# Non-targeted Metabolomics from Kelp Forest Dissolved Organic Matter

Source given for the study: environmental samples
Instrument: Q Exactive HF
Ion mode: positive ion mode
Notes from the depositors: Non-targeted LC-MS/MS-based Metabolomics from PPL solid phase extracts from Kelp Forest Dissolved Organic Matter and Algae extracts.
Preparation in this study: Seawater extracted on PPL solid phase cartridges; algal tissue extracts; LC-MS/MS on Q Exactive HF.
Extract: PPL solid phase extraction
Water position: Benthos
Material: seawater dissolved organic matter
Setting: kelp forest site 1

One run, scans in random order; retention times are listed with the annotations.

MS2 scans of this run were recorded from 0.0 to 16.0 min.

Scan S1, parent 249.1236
188.0942 / 53
203.1182 / 98 "C12H15N2O+ (loss of CH2O2)"
216.0893 / 114 "C12H12N2O2+•"
231.1129 / 999 "C13H15N2O2+ (loss of H2O)"
249.1239 / 594 "C13H17N2O3+ precursor"
Call: Ion C13H17N2O3+, likely [M+H]+ of C13H16N2O3; structure open. (p = 0.91). Eluted at 40 s.
Ranked candidates for C13H16N2O3 [M+H]+: Cc1c(N)c(O)c2c(C)c3n(c2c1O)CCC3O (0.05); Cc1c(CO)c2c(n1C)C(=O)C=C(N(C)C)C2=O (0.05); CC1=C(N2CC2)C(=O)C(CCO)=C(N2CC2)C1=O (0.03); not listed (0.87)

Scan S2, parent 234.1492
58.0659 / 18 "C3H8N+"
60.0816 / 35 "C3H10N+"
80.9133 / 7
83.0500 / 9 "C5H7O+"
129.0594 / 8
129.0702 / 38 "C10H9+"
146.0962 / 11 "C10H12N+ (loss of C4H8O2)"
147.1043 / 11 "C10H13N+•"
148.1118 / 10 "C10H14N+ (loss of C4H6O2)"
160.1122 / 20 "C11H14N+ (loss of C3H6O2)"
174.1275 / 20 "C12H16N+ (loss of C2H4O2)"
188.1075 / 14 "C12H14NO+ (loss of C2H6O)"
188.1434 / 15 "C13H18N+ (loss of CH2O2)"
190.1227 / 12 "C12H16NO+ (loss of C2H4O)"
216.1020 / 23
216.1394 / 16 "C14H18NO+ (loss of H2O)"
234.1493 / 999 "C14H20NO2+ precursor"
Call: Composition C14H20NO2+; not identified further. (p = 0.95). Eluted at 40 s.

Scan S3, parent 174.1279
55.9351 / 28
57.0707 / 24 "C4H9+"
59.0497 / 40
60.0452 / 34
60.0815 / 140 "C3H10N+"
72.0448 / 43
73.0655 / 31
86.0605 / 44
96.0442 / 47
98.0608 / 26
100.0395 / 43
114.0554 / 49
115.0756 / 32
118.0653 / 61 "C8H8N+ (loss of C4H8)"
128.0711 / 28
132.0655 / 64
132.0809 / 201 "C9H10N+ (loss of C3H6)"
142.0488 / 32
145.0887 / 58 "C10H11N+•"
146.0958 / 33 "C10H12N+ (loss of C2H4)"
158.0966 / 41 "C11H12N+ (loss of CH4)"
159.1044 / 53 "C11H13N+•"
174.1276 / 999 "C12H16N+ precursor"
Call: Ion C12H16N+, likely [M+H]+ of C12H15N; structure open. (p = 0.93). Eluted at 66 s.
Ranked candidates for C12H15N [M+H]+: 2,2,4-Trimethyl-1,2-dihydroquinoline, CC1=CC(C)(C)Nc2ccccc21 (0.43); not listed (0.57)

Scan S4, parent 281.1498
74.0969 / 20 "C4H12N+"
84.0811 / 14 "C5H10N+"
122.0714 / 19
123.0795 / 47
144.0660 / 11
147.0918 / 52 "C9H11N2+"
159.1171 / 12 "C12H15+"
161.0963 / 14 "C11H13O+"
163.0867 / 28 "C9H11N2O+"
165.1022 / 22 "C9H13N2O+"
181.0967 / 15 "C9H13N2O2+"
188.1282 / 21 "C9H18NO3+ (loss of C5H3NO)"
189.1024 / 21 "C11H13N2O+ (loss of C3H8O3)"
193.0986 / 12 "C10H13N2O2+ (loss of C4H8O2)"
217.1335 / 12 "C13H17N2O+ (loss of CH2O2 + H2O)"
219.1499 / 15 "C13H19N2O+ (loss of CH2O3)"
220.8065 / 22
221.1292 / 21 "C12H17N2O2+ (loss of C2H4O2)"
231.1132 / 20 "C13H15N2O2+ (loss of CH6O2)"
235.1071 / 15
235.1468 / 14
237.1236 / 12 "C12H17N2O3+ (loss of C2H4O)"
245.1288 / 280 "C14H17N2O2+ (loss of 2 H2O)"
245.1579 / 12
249.1229 / 19
263.1045 / 32
263.1388 / 289 "C14H19N2O3+ (loss of H2O)"
281.1503 / 999 "C14H21N2O4+ precursor"
Call: Composition C14H21N2O4+; not identified further. (p = 0.99). Eluted at 40 s.

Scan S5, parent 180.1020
121.0889 / 129 "C8H11N+•"
157.0179 / 12
162.0908 / 11 "C10H12NO+ (loss of H2O)"
163.0615 / 29
180.1023 / 999 "C10H14NO2+ precursor"
Call: Ion C10H14NO2+, likely [M+H]+ of C10H13NO2; structure open. (p = 0.92). Eluted at 48 s.
Ranked candidates for C10H13NO2 [M+H]+: Sulcatin, Cc1cc[n+](C)cc1CCC(=O)[O-] (0.28); not listed (0.72)

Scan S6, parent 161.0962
91.0551 / 94 "C7H7+ (loss of C4H6O)"
93.9838 / 63
105.0701 / 433 "C8H9+ (loss of C3H4O)"
119.0857 / 231 "C9H11+ (loss of C2H2O)"
132.9790 / 99
133.0650 / 480 "C9H9O+ (loss of C2H4)"
133.1014 / 216 "C10H13+ (loss of CO)"
161.0956 / 999 "C11H13O+ precursor"
Call: Composition C11H13O+; not identified further. Possibly formed in the source. (p = 1.00). Eluted at 43 s.

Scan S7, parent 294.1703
70.0650 / 10 "C4H8N+"
86.0605 / 12 "C4H8NO+"
96.0810 / 15 "C6H10N+"
101.0604 / 11 "C5H9O2+"
103.9289 / 10
124.0762 / 11 "C7H10NO+"
135.1036 / 12
138.1269 / 11
162.0919 / 13 "C10H12NO+"
164.1067 / 13 "C10H14NO+"
164.1439 / 13 "C11H18N+"
178.1598 / 12 "C12H20N+"
194.1184 / 15 "C11H16NO2+"
210.9269 / 11
220.1328 / 13 "C13H18NO2+ (loss of C3H6O2)"
234.1489 / 18 "C14H20NO2+ (loss of C2H4O2)"
248.1042 / 13 "C14H16O4+•"
248.1312 / 14
248.1647 / 21 "C15H22NO2+ (loss of CH2O2)"
262.1470 / 18
276.1230 / 17
276.1610 / 37 "C16H22NO3+ (loss of H2O)"
276.1935 / 16
294.1698 / 999 "C16H24NO4+ precursor"
Call: Composition C16H24NO4+; not identified further. (p = 0.94). Eluted at 40 s.

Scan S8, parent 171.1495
55.0550 / 97 "C4H7+"
72.0450 / 858 "C3H6NO+ (loss of C6H13N)"
83.0496 / 43 "C5H7O+ (loss of C4H12N2)"
83.0861 / 248 "C6H11+ (loss of C3H8N2O)"
89.0714 / 999 "C3H9N2O+ (loss of C6H10)"
111.0442 / 61
125.0598 / 32
126.9554 / 73
130.9665 / 33
130.9820 / 31
140.1067 / 44 "C8H14NO+ (loss of CH5N)"
141.9704 / 38
148.9770 / 68
171.1492 / 919 "C9H19N2O+ precursor"
Call: Ion C9H19N2O+, likely [M+H]+ of C9H18N2O; structure open. (p = 0.90). Eluted at 53 s.
Ranked candidates for C9H18N2O [M+H]+: 3-Cyclohexyl-1,1-dimethylurea, CN(C)C(=O)NC1CCCCC1 (0.24); not listed (0.76)

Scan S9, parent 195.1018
79.0548 / 327 "C6H7+"
83.0499 / 203 "C5H7O+"
89.0602 / 510
91.0543 / 230 "C7H7+"
93.0705 / 440 "C7H9+"
95.0497 / 252 "C6H7O+"
95.0862 / 269 "C7H11+"
107.0498 / 192 "C7H7O+ (loss of C4H8O2)"
107.0860 / 664 "C8H11+ (loss of C3H4O3)"
109.0650 / 350 "C7H9O+ (loss of C4H6O2)"
121.0648 / 448 "C8H9O+ (loss of C3H6O2)"
121.1015 / 545 "C9H13+ (loss of C2H2O3)"
123.0816 / 243 "C8H11O+ (loss of C3H4O2)"
125.0602 / 300 "C7H9O2+ (loss of C4H6O)"
135.0452 / 335 "C8H7O2+ (loss of C3H8O)"
135.0799 / 738 "C9H11O+ (loss of C2H4O2)"
144.9611 / 238
149.0600 / 237 "C9H9O2+ (loss of C2H6O)"
149.0961 / 746 "C10H13O+ (loss of CH2O2)"
153.0546 / 230 "C8H9O3+ (loss of C3H6)"
153.0909 / 422 "C9H13O2+ (loss of C2H2O)"
166.9455 / 439
167.0703 / 328 "C9H11O3+ (loss of C2H4)"
171.9964 / 394
176.9338 / 342
177.0911 / 666 "C11H13O2+ (loss of H2O)"
184.9562 / 328
195.1021 / 999 "C11H15O3+ precursor"
Call: Composition C11H15O3+; not identified further. (p = 1.00). Eluted at 24 s.

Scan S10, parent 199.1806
69.0705 / 38
72.0451 / 67 "C3H6NO+"
74.0970 / 999 "C4H12N+"
83.0861 / 74 "C6H11+"
100.0761 / 319 "C5H10NO+ (loss of C6H13N)"
139.0753 / 33
199.1809 / 277 "C11H23N2O+ precursor"
Call: Ion C11H23N2O+, likely [M+H]+ of C11H22N2O; structure open. Class: Organic carbonic acids and derivatives. (p = 0.94). Eluted at 28 s.
Ranked candidates for C11H22N2O [M+H]+: 3-cyclohexyl-1,1-diethylurea, CCN(CC)C(=O)NC1CCCCC1 (0.20); not listed (0.80)

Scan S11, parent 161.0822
54.0346 / 187 "C3H4N+"
66.0345 / 68 "C4H4N+ (loss of C4H5N3)"
67.0297 / 117 "C3H3N2+ (loss of C5H6N2)"
68.0501 / 532 "C4H6N+ (loss of C4H3N3)"
69.0454 / 113 "C3H5N2+ (loss of C5H4N2)"
78.0342 / 39 "C5H4N+ (loss of C3H5N3)"
79.0298 / 215 "C4H3N2+ (loss of C4H6N2)"
91.0544 / 74
92.0499 / 103 "C6H6N+ (loss of C2H3N3)"
93.0452 / 900 "C5H5N2+ (loss of C3H4N2)"
94.0406 / 58 "C4H4N3+ (loss of C4H5N)"
95.0608 / 243 "C5H7N2+ (loss of C3H2N2)"
96.0448 / 337
105.0450 / 39 "C6H5N2+ (loss of C2H4N2)"
105.0700 / 109
107.0605 / 56 "C6H7N2+ (loss of C2H2N2)"
108.0559 / 74 "C5H6N3+ (loss of C3H3N)"
111.0559 / 85
119.0607 / 238 "C7H7N2+ (loss of CH2N2)"
119.0858 / 94
120.0559 / 967 "C6H6N3+ (loss of C2H3N)"
121.0639 / 268 "C6H7N3+•"
133.0648 / 470
133.1020 / 76
134.0716 / 293 "C7H8N3+ (loss of HCN)"
136.0503 / 59
144.0565 / 38
161.0822 / 999 "C8H9N4+ precursor"
Call: Composition C8H9N4+; not identified further. (p = 1.00). Eluted at 15 s.
